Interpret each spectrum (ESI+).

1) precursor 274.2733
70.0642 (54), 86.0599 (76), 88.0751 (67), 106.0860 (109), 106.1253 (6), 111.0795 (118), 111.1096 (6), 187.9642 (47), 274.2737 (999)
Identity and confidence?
Ion formula C16H36NO2+; adduct and structure open. Class: Fatty Acyls. tR 86.7 min.
Peak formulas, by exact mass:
111.0795 C7H11O+
274.2737 C16H36NO2+ (precursor)

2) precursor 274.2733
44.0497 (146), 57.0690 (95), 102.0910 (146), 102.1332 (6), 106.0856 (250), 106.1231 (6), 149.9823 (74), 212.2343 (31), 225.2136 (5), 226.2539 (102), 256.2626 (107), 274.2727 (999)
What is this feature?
Ion formula C16H36NO2+; adduct and structure open. tR 86.7 min.
Peak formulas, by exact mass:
44.0497 C2H6N+
57.0690 C4H9+
102.0910 C5H12NO+
106.0856 C4H12NO2+
226.2539 C15H32N+ loss of CH4O2
256.2626 C16H34NO+ loss of H2O
274.2727 C16H36NO2+ (precursor)
Candidates, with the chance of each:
CCCCCCCCCCCC[N+]([O-])(CC)CCO as [M+H]+ (in silico) 14%
Lauryldiethanolamine, CCCCCCCCCCCCN(CCO)CCO as [M+H]+ 12%
Palmitic acid, CCCCCCCCCCCCCCCC(=O)O as [M+NH4]+ 3%
other 71%

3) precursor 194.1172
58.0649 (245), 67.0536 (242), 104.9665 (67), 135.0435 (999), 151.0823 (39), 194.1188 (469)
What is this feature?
Ion C11H16NO2+, likely [M+H]+ of C11H15NO2; structure open. tR 91.1 min.
Peak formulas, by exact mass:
58.0649 C3H8N+
67.0536 C5H7+
135.0435 C8H7O2+ loss of C3H9N
194.1188 C11H16NO2+ (precursor)

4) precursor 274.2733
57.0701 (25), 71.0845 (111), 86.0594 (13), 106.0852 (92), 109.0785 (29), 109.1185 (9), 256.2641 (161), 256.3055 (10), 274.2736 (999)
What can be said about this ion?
Ion formula C16H36NO2+; adduct and structure open. Class: Fatty Acyls. tR 92.6 min.
Peak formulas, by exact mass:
57.0701 C4H9+
71.0845 C5H11+
256.2641 C16H34NO+ loss of H2O
274.2736 C16H36NO2+ (precursor)

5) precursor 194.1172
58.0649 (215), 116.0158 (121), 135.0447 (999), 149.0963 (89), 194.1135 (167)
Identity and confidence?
Ion C11H16NO2+, likely [M+H]+ of C11H15NO2; structure open. tR 93.6 min.
Peak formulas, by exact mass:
58.0649 C3H8N+
135.0447 C8H7O2+ loss of C3H9N
149.0963 C10H13O+ loss of CH3NO
Candidates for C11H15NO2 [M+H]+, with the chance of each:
1,3-Benzodioxolylbutanamine, CCC(N)Cc1ccc2c(c1)OCO2 7%
CNC(C)Cc1cccc(C(=O)O)c1 (in silico) 6%
other 87%

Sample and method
Organism: Homo sapiens
Mass spectrometer: 6545 Q-TOF LC/MS
Dose: 20 uL injection
Study: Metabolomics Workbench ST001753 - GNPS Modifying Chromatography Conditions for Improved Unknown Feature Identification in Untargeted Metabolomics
